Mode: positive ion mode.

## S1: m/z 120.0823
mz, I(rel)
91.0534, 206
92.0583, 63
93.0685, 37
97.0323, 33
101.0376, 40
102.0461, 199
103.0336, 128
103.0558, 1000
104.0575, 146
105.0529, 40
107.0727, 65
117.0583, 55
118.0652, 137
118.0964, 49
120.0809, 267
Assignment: Composition C8H10N+; not identified further. Elutes at 32 s.
Peak assignments: 91.0534 C7H7+ (loss of CH3N); 103.0558 C8H7+ (loss of NH3); 120.0809 precursor

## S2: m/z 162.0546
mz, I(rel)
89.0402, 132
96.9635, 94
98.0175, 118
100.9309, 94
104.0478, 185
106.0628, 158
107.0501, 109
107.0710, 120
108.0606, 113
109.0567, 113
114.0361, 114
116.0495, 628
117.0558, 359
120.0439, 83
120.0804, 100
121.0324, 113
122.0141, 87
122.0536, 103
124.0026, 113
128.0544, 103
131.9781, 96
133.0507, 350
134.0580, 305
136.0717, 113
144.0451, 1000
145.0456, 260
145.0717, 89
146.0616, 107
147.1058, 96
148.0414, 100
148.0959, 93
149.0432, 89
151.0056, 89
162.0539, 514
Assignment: Ion C9H8NO2+, likely [M+H]+ of C9H7NO2; structure open. Elutes at 50 s.
Structure candidates for C9H7NO2 [M+H]+, most likely first: Jineol, Oc1cnc2c(O)cccc2c1 (0.10); Quinoline-4,8-diol, Oc1ccnc2c(O)cccc12 (0.06); none of these (0.84)
Peak assignments: 89.0402 C7H5+ (loss of C2H3NO2); 104.0478 C7H6N+ (loss of C2H2O2); 107.0501 C7H7O+ (loss of C2HNO); 116.0495 C8H6N+ (loss of CH2O2); 120.0439 C7H6NO+ (loss of C2H2O); 144.0451 C9H6NO+ (loss of H2O); 162.0539 precursor

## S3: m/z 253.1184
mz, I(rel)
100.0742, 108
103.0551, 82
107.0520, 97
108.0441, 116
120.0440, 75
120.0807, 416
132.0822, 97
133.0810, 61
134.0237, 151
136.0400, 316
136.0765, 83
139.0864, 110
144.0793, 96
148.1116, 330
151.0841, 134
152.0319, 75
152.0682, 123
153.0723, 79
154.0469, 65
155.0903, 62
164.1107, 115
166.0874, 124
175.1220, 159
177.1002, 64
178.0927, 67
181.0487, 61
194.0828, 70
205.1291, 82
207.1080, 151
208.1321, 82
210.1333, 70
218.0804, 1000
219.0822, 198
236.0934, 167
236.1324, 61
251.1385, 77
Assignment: Tentative composition C12H17N2O4+. Elutes at 50 s.
Peak assignments: 100.0742 C5H10NO+; 103.0551 C8H7+; 108.0441 C6H6NO+; 120.0440 C7H6NO+; 120.0807 C8H10N+; 132.0822 C9H10N+; 134.0237 C7H4NO2+; 136.0400 C7H6NO2+; 136.0765 C8H10NO+; 139.0864 C7H11N2O+; 144.0793 C10H10N+; 148.1116 C10H14N+; 166.0874 C9H12NO2+ (loss of C3H5NO2); 175.1220 C11H15N2+ (loss of CH2O4); 181.0487 C9H9O4+ (loss of C3H8N2); 194.0828 C10H12NO3+ (loss of C2H5NO); 218.0804 C12H12NO3+ (loss of H2O + NH3); 236.0934 C12H14NO4+ (loss of NH3)

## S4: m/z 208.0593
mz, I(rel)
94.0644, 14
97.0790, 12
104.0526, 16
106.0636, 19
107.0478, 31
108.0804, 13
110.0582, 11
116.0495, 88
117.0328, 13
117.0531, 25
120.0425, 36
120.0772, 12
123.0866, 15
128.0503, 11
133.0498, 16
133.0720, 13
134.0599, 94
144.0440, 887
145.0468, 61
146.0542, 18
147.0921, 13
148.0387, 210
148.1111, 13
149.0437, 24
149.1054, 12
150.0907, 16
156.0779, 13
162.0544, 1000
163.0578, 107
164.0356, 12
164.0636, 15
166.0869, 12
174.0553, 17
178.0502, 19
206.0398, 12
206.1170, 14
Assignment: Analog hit: (2-oxo-2,3-dihydro-1H-indol-3-yl)acetic acid | O=C(O)CC1C(O)=Nc2ccccc21 | [M+H]+ | delta +15.9949 | +O. Ion C10H10NO4+, neutral C10H9NO4. Likely change: an extra oxygen (hydroxylated or oxidized form). The formula is firmer than the structure. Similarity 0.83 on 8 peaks. Elutes at 57 s.
Peak assignments: 107.0478 C7H7O+; 117.0328 C8H5O+ (loss of C2H5NO3); 128.0503 C9H6N+ (loss of CH4O4); 134.0599 C8H8NO+ (loss of C2H2O3); 144.0440 C9H6NO+ (loss of CH2O2 + H2O); 148.0387 C8H6NO2+ (loss of C2H4O2); 162.0544 C9H8NO2+ (loss of CH2O2)

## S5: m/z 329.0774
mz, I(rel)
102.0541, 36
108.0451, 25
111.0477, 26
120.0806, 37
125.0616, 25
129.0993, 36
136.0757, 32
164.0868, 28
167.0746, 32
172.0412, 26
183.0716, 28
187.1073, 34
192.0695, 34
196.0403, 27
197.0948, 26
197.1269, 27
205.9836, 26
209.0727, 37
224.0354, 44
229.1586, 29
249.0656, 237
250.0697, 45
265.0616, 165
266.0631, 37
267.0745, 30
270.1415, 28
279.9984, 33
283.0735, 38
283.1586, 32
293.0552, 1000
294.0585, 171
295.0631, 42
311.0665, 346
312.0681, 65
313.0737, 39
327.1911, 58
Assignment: Ion C16H13N2O6+, likely [M+H]+ of C16H12N2O6; structure open. Elutes at 79 s.
Structure candidates for C16H12N2O6 [M+H]+, most likely first: Actinocin, Cc1c2oc3c(C)ccc(C(=O)O)c3nc-2c(C(=O)O)c(N)c1=O (0.11); none of these (0.89)
Peak assignments: 249.0656 C15H9N2O2+ (loss of CH4O4); 265.0616 C15H9N2O3+ (loss of CH2O2 + H2O); 293.0552 C16H9N2O4+ (loss of 2 H2O); 311.0665 C16H11N2O5+ (loss of H2O)

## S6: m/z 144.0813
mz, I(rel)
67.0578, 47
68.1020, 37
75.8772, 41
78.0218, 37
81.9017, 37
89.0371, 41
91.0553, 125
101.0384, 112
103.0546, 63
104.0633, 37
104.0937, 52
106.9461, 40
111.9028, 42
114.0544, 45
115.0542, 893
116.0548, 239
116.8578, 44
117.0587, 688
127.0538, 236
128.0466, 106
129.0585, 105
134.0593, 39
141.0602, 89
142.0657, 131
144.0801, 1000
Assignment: Composition C10H10N+; not identified further. Class: Indoles and derivatives. Elutes at 87 s.
Peak assignments: 89.0371 C7H5+ (loss of C3H5N); 91.0553 C7H7+ (loss of C3H3N); 101.0384 C8H5+ (loss of C2H5N); 103.0546 C8H7+ (loss of C2H3N); 115.0542 C9H7+ (loss of CH3N); 127.0538 C10H7+ (loss of NH3); 144.0801 precursor

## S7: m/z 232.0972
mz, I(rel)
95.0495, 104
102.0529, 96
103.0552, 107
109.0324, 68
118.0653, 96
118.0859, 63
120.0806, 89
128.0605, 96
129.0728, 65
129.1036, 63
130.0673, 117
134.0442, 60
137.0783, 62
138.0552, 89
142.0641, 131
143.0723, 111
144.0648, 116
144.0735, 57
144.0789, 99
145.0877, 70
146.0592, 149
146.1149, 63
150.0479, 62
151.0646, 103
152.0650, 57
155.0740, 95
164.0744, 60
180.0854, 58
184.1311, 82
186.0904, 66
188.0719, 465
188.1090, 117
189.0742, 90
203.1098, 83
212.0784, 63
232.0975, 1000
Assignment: Tentative composition C13H14NO3+. Elutes at 106 s.
Peak assignments: 95.0495 C6H7O+; 103.0552 C8H7+; 118.0653 C8H8N+; 120.0806 C8H10N+; 138.0552 C7H8NO2+ (loss of C6H6O); 142.0641 C10H8N+ (loss of C3H6O3); 144.0648 C6H10NO3+ (loss of C7H4); 146.0592 C9H8NO+ (loss of C4H6O2); 186.0904 C12H12NO+ (loss of CH2O2); 188.0719 C11H10NO2+ (loss of C2H4O); 188.1090 C12H14NO+ (loss of CO2); 232.0975 precursor

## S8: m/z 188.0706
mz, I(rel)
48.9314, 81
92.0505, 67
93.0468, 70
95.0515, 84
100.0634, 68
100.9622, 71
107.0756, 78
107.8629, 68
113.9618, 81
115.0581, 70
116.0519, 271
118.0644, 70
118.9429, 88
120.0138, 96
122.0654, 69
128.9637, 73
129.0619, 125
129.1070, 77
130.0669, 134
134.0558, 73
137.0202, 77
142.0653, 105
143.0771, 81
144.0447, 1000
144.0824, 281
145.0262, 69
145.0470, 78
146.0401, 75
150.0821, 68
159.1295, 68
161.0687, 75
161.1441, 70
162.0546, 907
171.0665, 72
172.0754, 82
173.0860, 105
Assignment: Composition C11H10NO2+; not identified further. Elutes at 109 s.
Peak assignments: 92.0505 C6H6N+ (loss of C5H4O2); 118.0644 C8H8N+ (loss of C3H2O2); 130.0669 C9H8N+ (loss of C2H2O2); 142.0653 C10H8N+ (loss of CH2O2); 144.0447 C9H6NO+ (loss of C2H4O); 144.0824 C10H10N+ (loss of CO2); 162.0546 C9H8NO2+ (loss of C2H2)

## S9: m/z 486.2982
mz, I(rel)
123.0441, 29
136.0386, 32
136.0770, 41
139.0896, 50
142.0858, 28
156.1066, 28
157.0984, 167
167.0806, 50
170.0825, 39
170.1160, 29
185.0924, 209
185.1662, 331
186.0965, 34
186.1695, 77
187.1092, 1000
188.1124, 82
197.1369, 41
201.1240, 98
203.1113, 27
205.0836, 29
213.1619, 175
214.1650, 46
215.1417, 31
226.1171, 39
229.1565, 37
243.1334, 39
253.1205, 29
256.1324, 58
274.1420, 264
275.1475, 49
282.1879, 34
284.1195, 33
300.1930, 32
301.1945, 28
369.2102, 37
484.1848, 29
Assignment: Ion C22H40N5O7+, likely [M+H]+ of C22H39N5O7; structure open. Class: Polypeptides. Elutes at 143 s.
Structure candidates for C22H39N5O7 [M+H]+, most likely first: CC(C)CC(NC(=O)C(N)C(C)C)C(=O)NC(CO)C(=O)N1CCCC1C(=O)NC(C)C(=O)O (0.30); CCC(C)C(NC(=O)C(N)C(C)C)C(=O)NC(CO)C(=O)N1CCCC1C(=O)NC(C)C(=O)O (in silico) (0.05); none of these (0.65)
Peak assignments: 136.0770 C8H10NO+; 157.0984 C7H13N2O2+; 167.0806 C8H11N2O2+; 185.0924 C8H13N2O3+; 185.1662 C10H21N2O+; 187.1092 C8H15N2O3+; 201.1240 C9H17N2O3+; 256.1324 C16H18NO2+; 274.1420 C11H20N3O5+

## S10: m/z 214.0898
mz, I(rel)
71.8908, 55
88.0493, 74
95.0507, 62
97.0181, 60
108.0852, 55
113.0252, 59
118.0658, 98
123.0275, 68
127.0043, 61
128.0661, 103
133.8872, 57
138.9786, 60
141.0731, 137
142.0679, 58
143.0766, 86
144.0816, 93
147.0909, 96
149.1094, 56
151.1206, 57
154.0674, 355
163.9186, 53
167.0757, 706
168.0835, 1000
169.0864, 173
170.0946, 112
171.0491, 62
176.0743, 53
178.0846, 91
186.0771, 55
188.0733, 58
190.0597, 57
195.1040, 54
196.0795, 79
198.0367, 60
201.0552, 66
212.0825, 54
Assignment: Tentative composition C10H16NO2S+. Elutes at 169 s.
Peak assignments: 95.0507 C6H7O+; 118.0658 C8H8N+ (loss of C2H8O2S); 123.0275 C7H7S+ (loss of C3H9NO2); 141.0731 C8H13S+ (loss of C2H3NO2); 142.0679 C7H12NS+ (loss of C3H4O2); 144.0816 C10H10N+ (loss of H6O2S); 154.0674 C8H12NS+ (loss of C2H4O2); 168.0835 C9H14NS+ (loss of CH2O2); 171.0491 C8H11O2S+ (loss of C2H5N); 176.0743 C7H14NO2S+ (loss of C3H2); 178.0846 C10H12NO2+ (loss of H4S); 188.0733 C8H14NO2S+ (loss of C2H2); 196.0795 C10H14NOS+ (loss of H2O)

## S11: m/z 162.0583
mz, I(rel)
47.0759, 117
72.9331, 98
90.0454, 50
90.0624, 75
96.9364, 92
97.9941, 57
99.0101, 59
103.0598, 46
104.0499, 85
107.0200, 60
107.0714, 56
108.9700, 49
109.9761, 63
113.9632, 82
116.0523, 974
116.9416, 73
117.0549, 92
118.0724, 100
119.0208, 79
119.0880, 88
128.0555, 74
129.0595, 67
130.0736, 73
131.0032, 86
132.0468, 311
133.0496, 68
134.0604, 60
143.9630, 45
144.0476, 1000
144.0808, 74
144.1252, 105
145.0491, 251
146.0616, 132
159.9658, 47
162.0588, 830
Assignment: Ion C6H12NO2S+, likely [M+H]+ of C6H11NO2S; structure open. Elutes at 180 s.
Peak assignments: 116.0523 C5H10NS+ (loss of CH2O2); 132.0468 C5H10NOS+ (loss of CH2O); 144.0476 C6H10NOS+ (loss of H2O); 162.0588 precursor

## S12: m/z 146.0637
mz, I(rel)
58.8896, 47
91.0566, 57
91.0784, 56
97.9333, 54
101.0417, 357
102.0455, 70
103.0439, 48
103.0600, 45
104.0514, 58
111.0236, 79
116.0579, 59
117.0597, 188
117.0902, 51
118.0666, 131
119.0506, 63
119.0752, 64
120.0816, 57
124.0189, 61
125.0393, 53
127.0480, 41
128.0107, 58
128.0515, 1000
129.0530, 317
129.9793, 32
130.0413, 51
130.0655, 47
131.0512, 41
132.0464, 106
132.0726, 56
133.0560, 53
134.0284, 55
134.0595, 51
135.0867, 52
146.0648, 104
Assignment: Composition C6H12NOS+; not identified further. May be an in-source fragment. Elutes at 181 s.
Peak assignments: 91.0566 C4H11S+ (loss of C2HNO); 101.0417 C5H9S+ (loss of CH3NO); 104.0514 C4H10NS+ (loss of C2H2O); 128.0515 C6H10NS+ (loss of H2O); 132.0464 C5H10NOS+ (loss of CH2); 146.0648 precursor

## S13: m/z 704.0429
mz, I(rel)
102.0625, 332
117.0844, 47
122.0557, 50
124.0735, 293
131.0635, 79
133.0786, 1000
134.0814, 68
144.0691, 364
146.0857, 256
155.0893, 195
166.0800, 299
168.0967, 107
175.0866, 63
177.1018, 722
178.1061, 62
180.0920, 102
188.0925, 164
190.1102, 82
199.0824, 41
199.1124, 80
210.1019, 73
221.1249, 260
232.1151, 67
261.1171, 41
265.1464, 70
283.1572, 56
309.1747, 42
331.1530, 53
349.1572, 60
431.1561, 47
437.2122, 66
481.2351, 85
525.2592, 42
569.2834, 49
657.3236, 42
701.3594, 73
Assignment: Formula only (level 4): C19H21ClF3N3O20, [M+H]+. Elutes at 359 s.
Peak assignments: 131.0635 C7H12Cl+; 155.0893 C6H13F2O2+; 188.0925 C8H14NO4+; 190.1102 C8H17ClN3+; 221.1249 C10H16F3N2+

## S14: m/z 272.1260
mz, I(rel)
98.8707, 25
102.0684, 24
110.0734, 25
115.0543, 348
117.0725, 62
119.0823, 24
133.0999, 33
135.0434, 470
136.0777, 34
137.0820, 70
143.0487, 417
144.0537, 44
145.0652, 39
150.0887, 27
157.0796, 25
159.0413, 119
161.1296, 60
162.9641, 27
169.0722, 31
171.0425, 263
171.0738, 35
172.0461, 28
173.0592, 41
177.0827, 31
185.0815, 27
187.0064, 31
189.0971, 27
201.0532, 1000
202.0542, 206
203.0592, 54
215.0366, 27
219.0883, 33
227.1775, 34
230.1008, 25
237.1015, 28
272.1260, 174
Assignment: [M+H]+ of Piperyline (C16H17NO3); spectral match. O=C(C=CC=Cc1ccc2c(c1)OCO2)N1CCCC1. (Organoheterocyclic compounds > Benzodioxoles). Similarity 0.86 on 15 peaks. Elutes at 416 s.
Peak assignments: 115.0543 C9H7+; 135.0434 C8H7O2+; 143.0487 C10H7O+; 145.0652 C10H9O+; 171.0425 C11H7O2+; 173.0592 C11H9O2+ (loss of C5H9NO); 201.0532 C12H9O3+ (loss of C4H9N); 272.1260 precursor

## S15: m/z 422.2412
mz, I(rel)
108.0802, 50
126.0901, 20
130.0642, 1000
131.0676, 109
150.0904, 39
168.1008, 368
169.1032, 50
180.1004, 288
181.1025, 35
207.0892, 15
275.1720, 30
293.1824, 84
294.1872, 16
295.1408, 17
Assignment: Ion C25H32N3O3+, likely [M+H]+ of C25H31N3O3; structure open. Elutes at 422 s.
Peak assignments: 108.0802 C7H10N+; 130.0642 C9H8N+; 168.1008 C9H14NO2+; 180.1004 C10H14NO2+

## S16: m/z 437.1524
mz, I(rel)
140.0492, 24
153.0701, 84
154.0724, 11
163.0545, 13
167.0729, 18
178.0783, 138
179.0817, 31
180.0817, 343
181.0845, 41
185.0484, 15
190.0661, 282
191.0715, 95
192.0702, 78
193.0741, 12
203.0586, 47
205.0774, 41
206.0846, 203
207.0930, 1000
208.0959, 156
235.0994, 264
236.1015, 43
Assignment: [M+H]+, C22H21ClN6O2, CCCCc1nc(Cl)c(C(=O)O)n1Cc1ccc(-c2ccccc2-c2nn[nH]n2)cc1, Losartan carboxylic acid [level 2]. Belongs to Benzene and substituted derivatives. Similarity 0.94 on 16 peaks. Elutes at 423 s.
Peak assignments: 153.0701 C12H9+; 163.0545 C13H7+; 180.0817 C13H10N+; 185.0484 C8H10ClN2O+; 190.0661 C14H8N+

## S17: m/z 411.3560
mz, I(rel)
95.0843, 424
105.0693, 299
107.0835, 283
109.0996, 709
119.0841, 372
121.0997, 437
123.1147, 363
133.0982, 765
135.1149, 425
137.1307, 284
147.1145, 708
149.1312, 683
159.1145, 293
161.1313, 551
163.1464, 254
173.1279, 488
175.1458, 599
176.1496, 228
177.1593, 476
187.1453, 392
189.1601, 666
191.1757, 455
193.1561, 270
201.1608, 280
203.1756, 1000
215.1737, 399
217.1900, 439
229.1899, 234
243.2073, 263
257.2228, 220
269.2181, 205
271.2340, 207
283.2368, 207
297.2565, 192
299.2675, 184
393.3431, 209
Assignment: Ion C24H47N2O3+; neutral C24H46N2O3, RDBE 3; structure open. Elutes at 716 s.
Peak assignments: 95.0843 C7H11+; 105.0693 C8H9+; 109.0996 C8H13+; 119.0841 C9H11+; 121.0997 C9H13+; 133.0982 C5H13N2O2+; 137.1307 C10H17+; 147.1145 C6H15N2O2+; 149.1312 C11H17+; 159.1145 C7H15N2O2+; 161.1313 C12H17+; 163.1464 C12H19+; 173.1279 C8H17N2O2+; 175.1458 C8H19N2O2+; 177.1593 C8H21N2O2+; 187.1453 C9H19N2O2+; 189.1601 C9H21N2O2+; 191.1757 C9H23N2O2+; 193.1561 C8H21N2O3+; 201.1608 C10H21N2O2+; 203.1756 C10H23N2O2+; 215.1737 C11H23N2O2+; 217.1900 C11H25N2O2+; 229.1899 C12H25N2O2+; 243.2073 C13H27N2O2+; 257.2228 C14H29N2O2+; 283.2368 C16H31N2O2+; 299.2675 C17H35N2O2+; 393.3431 C24H45N2O2+ (loss of H2O)

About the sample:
Species: Homo sapiens
MS platform: maXis
Study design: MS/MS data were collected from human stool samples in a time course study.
Method: maXis instrument, MS/MS
Material: stool
Data set: Human Stool Study from Human Stool
Tags: Human, Time Course, Stool
Accession: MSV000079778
